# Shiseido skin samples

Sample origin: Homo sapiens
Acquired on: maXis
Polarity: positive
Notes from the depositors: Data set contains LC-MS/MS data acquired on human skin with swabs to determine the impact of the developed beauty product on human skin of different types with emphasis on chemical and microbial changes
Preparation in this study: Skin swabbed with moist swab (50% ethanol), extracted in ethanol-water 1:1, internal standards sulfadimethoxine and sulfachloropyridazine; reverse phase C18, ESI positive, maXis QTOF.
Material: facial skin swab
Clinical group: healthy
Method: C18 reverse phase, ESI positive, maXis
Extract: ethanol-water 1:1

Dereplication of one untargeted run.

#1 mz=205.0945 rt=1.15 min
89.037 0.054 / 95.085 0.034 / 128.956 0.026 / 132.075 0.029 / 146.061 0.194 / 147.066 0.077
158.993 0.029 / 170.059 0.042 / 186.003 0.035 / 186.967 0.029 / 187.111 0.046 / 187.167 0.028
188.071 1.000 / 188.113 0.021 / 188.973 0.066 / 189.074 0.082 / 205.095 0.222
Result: Best structure, with high confidence: Tryptophan, NC(Cc1c[nH]c2ccccc12)C(=O)O (C11H12N2O2, [M+H]+). Estimated probability 0.93.
Assigned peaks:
89.037 = C7H5+
146.061 = C9H8NO+ (loss of C2H5NO)
170.059 = C11H8NO+ (loss of H2O + NH3)
188.071 = C11H10NO2+ (loss of NH3)
Ranked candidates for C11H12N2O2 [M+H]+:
Tryptophan, NC(Cc1c[nH]c2ccccc12)C(=O)O 93%
other 7%

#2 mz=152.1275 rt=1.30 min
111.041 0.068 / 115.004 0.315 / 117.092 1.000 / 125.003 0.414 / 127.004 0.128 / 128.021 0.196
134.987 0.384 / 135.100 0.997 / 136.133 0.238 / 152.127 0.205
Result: Likely formula C6H14O3 ([M+NH4]+, ion C6H18NO3+). Class: Organooxygen compounds. Estimated probability 0.90.
Assigned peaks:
117.092 = C6H13O2+ (loss of H2O + NH3)
135.100 = C6H15O3+ (loss of NH3)
152.127 = precursor
Ranked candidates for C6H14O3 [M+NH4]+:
2-(2-Ethoxyethoxy)ethanol, CCOCCOCCO 10%
Diglyme, COCCOCCOC 7%
1,1'-oxydi-2-propanol, CC(O)COCC(C)O 4%
3-(3-hydroxypropoxy)propan-1-ol, OCCCOCCCO 3%
other 76%

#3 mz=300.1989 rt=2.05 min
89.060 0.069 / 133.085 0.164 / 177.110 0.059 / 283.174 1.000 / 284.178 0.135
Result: Best structure, with high confidence: Hexaethylene glycol, OCCOCCOCCOCCOCCOCCO (C12H26O7, [M+NH4]+). Class: Organooxygen compounds. Estimated probability 0.96.
Assigned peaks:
89.060 = C4H9O2+
133.085 = C6H13O3+
283.174 = C12H27O7+ (loss of NH3)
Ranked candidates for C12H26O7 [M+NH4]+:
Hexaethylene glycol, OCCOCCOCCOCCOCCOCCO 96%
other 4%

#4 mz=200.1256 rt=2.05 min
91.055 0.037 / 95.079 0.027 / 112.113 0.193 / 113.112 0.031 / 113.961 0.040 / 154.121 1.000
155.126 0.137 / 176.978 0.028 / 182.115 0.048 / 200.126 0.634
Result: Likely formula C10H17NO3 ([M+H]+, ion C10H18NO3+). Estimated probability 0.97.
Assigned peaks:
112.113 = C7H14N+ (loss of C3H4O3)
154.121 = C9H16NO+ (loss of CH2O2)
200.126 = precursor
Ranked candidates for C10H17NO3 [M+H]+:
4-(acetamidomethyl)cyclohexane-1-carboxylic acid, CC(=O)NCC1CCC(C(=O)O)CC1 27%
1-acetamido-4-methylcyclohexane-1-carboxylic acid, CC(=O)NC1(C(=O)O)CCC(C)CC1 7%
2-acetamido-2-cyclohexylacetic acid, CC(=O)NC(C(=O)O)C1CCCCC1 6%
other 60%

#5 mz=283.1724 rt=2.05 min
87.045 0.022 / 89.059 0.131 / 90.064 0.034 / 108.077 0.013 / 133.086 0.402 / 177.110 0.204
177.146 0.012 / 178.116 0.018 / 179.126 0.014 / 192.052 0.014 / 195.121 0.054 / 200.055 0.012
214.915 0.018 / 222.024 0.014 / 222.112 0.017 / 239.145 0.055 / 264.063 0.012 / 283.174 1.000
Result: Best ion formula, uncertain: C12H27O7+. Estimated probability 0.80.
Assigned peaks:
87.045 = C4H7O2+
89.059 = C4H9O2+
133.086 = C6H13O3+
177.110 = C8H17O4+
195.121 = C8H19O5+ (loss of C4H8O2)
283.174 = precursor

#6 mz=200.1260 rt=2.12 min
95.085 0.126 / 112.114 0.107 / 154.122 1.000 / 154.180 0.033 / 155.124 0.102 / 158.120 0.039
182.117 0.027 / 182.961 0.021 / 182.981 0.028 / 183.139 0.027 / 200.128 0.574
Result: Likely formula C10H17NO3 ([M+H]+, ion C10H18NO3+). Class: Carboxylic acids and derivatives. Estimated probability 0.98.
Assigned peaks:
95.085 = C7H11+
154.122 = C9H16NO+ (loss of CH2O2)
200.128 = precursor
Ranked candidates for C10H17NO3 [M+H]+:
4-(acetamidomethyl)cyclohexane-1-carboxylic acid, CC(=O)NCC1CCC(C(=O)O)CC1 27%
1-acetamido-4-methylcyclohexane-1-carboxylic acid, CC(=O)NC1(C(=O)O)CCC(C)CC1 7%
2-acetamido-2-cyclohexylacetic acid, CC(=O)NC(C(=O)O)C1CCCCC1 6%
other 60%

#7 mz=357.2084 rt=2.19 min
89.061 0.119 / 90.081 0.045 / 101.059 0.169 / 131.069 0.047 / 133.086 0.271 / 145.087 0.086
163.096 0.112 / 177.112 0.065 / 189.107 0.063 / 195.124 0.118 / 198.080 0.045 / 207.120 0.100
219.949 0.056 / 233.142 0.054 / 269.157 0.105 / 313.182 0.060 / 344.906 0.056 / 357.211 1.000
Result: Likely formula C15H32O9 ([M+H]+, ion C15H33O9+). Estimated probability 0.92.
Assigned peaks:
89.061 = C4H9O2+
101.059 = C5H9O2+
131.069 = C6H11O3+
133.086 = C6H13O3+
145.087 = C7H13O3+
163.096 = C7H15O4+
177.112 = C8H17O4+
195.124 = C8H19O5+
269.157 = C11H25O7+ (loss of C4H8O2)
357.211 = precursor
Ranked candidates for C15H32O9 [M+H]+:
1,3-bis[2-[2-(2-hydroxyethoxy)ethoxy]ethoxy]propan-2-ol, OCCOCCOCCOCC(O)COCCOCCOCCO 8%
OCCOCCOCC(COCCOCCO)OCCOCCO 8%
OCCOCCOCCOCCOCCOCCOCC(O)CO 4%
other 80%

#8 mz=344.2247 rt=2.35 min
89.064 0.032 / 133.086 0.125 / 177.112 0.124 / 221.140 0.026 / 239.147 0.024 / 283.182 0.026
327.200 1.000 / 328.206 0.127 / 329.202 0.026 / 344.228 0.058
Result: Best structure, with high confidence: heptaethylene glycol, OCCOCCOCCOCCOCCOCCOCCO (C14H30O8, [M+NH4]+). Class: Organooxygen compounds. Estimated probability 0.97.
Assigned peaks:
133.086 = C6H13O3+
177.112 = C8H17O4+
327.200 = C14H31O8+ (loss of NH3)
344.228 = precursor
Ranked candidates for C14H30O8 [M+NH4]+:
heptaethylene glycol, OCCOCCOCCOCCOCCOCCOCCO 97%
other 3%

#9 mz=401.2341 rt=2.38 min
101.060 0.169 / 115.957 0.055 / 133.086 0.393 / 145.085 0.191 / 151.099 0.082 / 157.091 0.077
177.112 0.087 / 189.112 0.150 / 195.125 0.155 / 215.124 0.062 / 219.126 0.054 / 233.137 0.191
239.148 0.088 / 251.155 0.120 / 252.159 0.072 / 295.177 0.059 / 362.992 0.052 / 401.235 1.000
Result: Likely formula C17H36O10 ([M+H]+, ion C17H37O10+). Estimated probability 0.93.
Assigned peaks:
101.060 = C5H9O2+
133.086 = C6H13O3+
145.085 = C7H13O3+
177.112 = C8H17O4+
189.112 = C9H17O4+
195.125 = C8H19O5+
239.148 = C10H23O6+
295.177 = C13H27O7+
401.235 = precursor

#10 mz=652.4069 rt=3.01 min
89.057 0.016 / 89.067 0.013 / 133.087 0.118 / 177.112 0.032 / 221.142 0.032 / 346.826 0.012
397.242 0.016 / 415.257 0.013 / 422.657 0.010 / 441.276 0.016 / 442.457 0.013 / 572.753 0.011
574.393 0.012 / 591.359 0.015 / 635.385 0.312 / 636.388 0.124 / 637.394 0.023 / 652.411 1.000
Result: Composition C28H62NO15+; not identified further. Class: Organooxygen compounds. Estimated probability 0.98.
Assigned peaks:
133.087 = C6H13O3+
177.112 = C8H17O4+
415.257 = C18H39O10+
591.359 = C26H55O14+ (loss of C2H7NO)
635.385 = C28H59O15+ (loss of NH3)
652.411 = precursor

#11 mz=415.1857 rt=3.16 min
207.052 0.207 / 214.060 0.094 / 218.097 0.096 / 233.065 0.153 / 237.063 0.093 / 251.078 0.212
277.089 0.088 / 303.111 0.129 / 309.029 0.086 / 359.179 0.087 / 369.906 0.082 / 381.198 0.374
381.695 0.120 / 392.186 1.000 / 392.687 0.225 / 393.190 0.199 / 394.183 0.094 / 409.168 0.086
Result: Not annotated.

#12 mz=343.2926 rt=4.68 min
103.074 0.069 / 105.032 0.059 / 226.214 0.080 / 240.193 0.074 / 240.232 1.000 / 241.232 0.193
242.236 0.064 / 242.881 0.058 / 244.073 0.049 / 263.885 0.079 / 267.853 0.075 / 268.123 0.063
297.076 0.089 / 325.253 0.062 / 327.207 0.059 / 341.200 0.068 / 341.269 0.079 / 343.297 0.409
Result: Composition C19H39N2O3+; not identified further. Estimated probability 0.93.
Assigned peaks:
103.074 = C5H11O2+
105.032 = C7H5O+
240.232 = C15H30NO+
343.297 = precursor

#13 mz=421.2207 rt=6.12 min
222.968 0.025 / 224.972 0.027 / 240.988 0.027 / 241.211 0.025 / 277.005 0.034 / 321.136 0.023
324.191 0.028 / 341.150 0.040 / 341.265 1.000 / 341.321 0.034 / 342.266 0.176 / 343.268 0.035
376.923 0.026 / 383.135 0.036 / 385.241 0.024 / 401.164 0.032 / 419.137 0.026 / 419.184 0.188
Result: Likely formula C18H38O7S ([M+Na]+, ion C18H38NaO7S+). Class: Organic sulfuric acids and derivatives. Estimated probability 0.94.
Assigned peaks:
341.265 = C18H38NaO4+ (loss of SO3)
Ranked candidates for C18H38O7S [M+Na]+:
2-[2-(2-dodecoxyethoxy)ethoxy]ethyl hydrogen sulfate, CCCCCCCCCCCCOCCOCCOCCOS(=O)(=O)O 51%
other 49%
